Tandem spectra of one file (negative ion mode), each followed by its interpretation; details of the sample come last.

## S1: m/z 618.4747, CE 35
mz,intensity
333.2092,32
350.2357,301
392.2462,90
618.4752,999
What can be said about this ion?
Ion formula C34H68NO6S-; adduct and structure open. Class: Fatty Acyls. Confidence 0.99. RT = 3.8 min.
Assigned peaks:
618.4752 = C34H68NO6S- (precursor)
392.2462 = C19H38NO5S-
350.2357 = C17H36NO4S-
333.2092 = C17H33O4S-

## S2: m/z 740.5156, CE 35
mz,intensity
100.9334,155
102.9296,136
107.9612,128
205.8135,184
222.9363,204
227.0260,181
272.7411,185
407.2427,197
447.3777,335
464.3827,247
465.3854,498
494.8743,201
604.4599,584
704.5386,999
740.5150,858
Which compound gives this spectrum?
Unassigned. RT = 4.0 min

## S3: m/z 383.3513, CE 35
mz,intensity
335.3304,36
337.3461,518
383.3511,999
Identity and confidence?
Ion formula C24H47O3-; adduct and structure open. Class: Fatty Acyls. Confidence 1.00. RT = 4.0 min.
Assigned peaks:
383.3511 = C24H47O3- (precursor)
337.3461 = C23H45O- loss of CH2O2
335.3304 = C23H43O- loss of CH4O2

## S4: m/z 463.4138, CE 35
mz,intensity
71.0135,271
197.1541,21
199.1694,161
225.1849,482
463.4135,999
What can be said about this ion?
Ion formula probably C30H55O3-. Confidence 0.52. RT = 4.1 min.
Assigned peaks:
463.4135 = C30H55O3- (precursor)
225.1849 = C14H25O2-
199.1694 = C12H23O2-
197.1541 = C12H21O2-
71.0135 = C3H3O2-

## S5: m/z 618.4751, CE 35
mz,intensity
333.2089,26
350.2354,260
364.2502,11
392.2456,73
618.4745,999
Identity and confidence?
Likely formula C34H69NO6S ([M-H]-, ion C34H68NO6S-). Class: Fatty Acyls. Confidence 0.77. RT = 4.0 min.
Ranked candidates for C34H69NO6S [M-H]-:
Sulfobacin A, CC(C)CCCCCCCCCCCC(O)CC(=O)NC(CS(=O)(=O)O)C(O)CCCCCCCCCCCC(C)C 49%
none of these 51%
Assigned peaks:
618.4745 = C34H68NO6S- (precursor)
392.2456 = C19H38NO5S-
364.2502 = C18H38NO4S-
350.2354 = C17H36NO4S-
333.2089 = C17H33O4S-

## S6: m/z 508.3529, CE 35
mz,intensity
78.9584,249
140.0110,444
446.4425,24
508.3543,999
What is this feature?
Best formula C29H52NO4P as [M-H]-; not identified further. RT = 3.8 min.
Assigned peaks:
508.3543 = C29H51NO4P- (precursor)
140.0110 = C2H7NO4P-
78.9584 = O3P-

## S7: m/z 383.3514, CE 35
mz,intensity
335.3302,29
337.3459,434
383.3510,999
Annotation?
Ion formula C24H47O3-; adduct and structure open. Class: Fatty Acyls. Confidence 1.00. RT = 3.8 min.
Assigned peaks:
383.3510 = C24H47O3- (precursor)
337.3459 = C23H45O- loss of CH2O2
335.3302 = C23H43O- loss of CH4O2

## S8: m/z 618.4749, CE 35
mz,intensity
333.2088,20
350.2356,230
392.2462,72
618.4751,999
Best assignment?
Ion formula C34H68NO6S-; adduct and structure open. Class: Fatty Acyls. Confidence 0.99. RT = 3.9 min.
Assigned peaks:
618.4751 = C34H68NO6S- (precursor)
392.2462 = C19H38NO5S-
350.2356 = C17H36NO4S-
333.2088 = C17H33O4S-

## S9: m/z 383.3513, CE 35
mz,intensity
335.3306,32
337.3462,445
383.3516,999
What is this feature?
Ion formula C24H47O3-; adduct and structure open. Class: Fatty Acyls. Confidence 1.00. RT = 4.1 min.
Assigned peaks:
383.3516 = C24H47O3- (precursor)
337.3462 = C23H45O- loss of CH2O2
335.3306 = C23H43O- loss of CH4O2

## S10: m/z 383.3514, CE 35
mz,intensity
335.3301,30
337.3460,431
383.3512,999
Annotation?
Ion formula C24H47O3-; adduct and structure open. Class: Fatty Acyls. Confidence 1.00. RT = 4.2 min.
Assigned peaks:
383.3512 = C24H47O3- (precursor)
337.3460 = C23H45O- loss of CH2O2
335.3301 = C23H43O- loss of CH4O2

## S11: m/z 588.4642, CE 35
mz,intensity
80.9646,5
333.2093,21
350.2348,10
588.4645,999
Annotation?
Ion formula C33H66NO5S-; adduct and structure open. Class: Fatty Acyls. Confidence 1.00. RT = 4.2 min.
Assigned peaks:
588.4645 = C33H66NO5S- (precursor)
350.2348 = C17H36NO4S-
333.2093 = C17H33O4S-
80.9646 = HO3S-

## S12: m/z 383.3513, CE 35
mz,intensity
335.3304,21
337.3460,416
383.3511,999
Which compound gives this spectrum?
Ion formula C24H47O3-; adduct and structure open. Class: Fatty Acyls. Confidence 1.00. RT = 4.1 min.
Assigned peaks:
383.3511 = C24H47O3- (precursor)
337.3460 = C23H45O- loss of CH2O2
335.3304 = C23H43O- loss of CH4O2

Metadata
Organism: Homo sapiens
MS platform: Obitrap ID-X Tribrid
Sample metadata: clinical group: deceased body donor; time: 872 days post-mortem; method: HILIC, negative ESI, metabolomics; decomposition stage: Skeletonised; material: tibial bone
Data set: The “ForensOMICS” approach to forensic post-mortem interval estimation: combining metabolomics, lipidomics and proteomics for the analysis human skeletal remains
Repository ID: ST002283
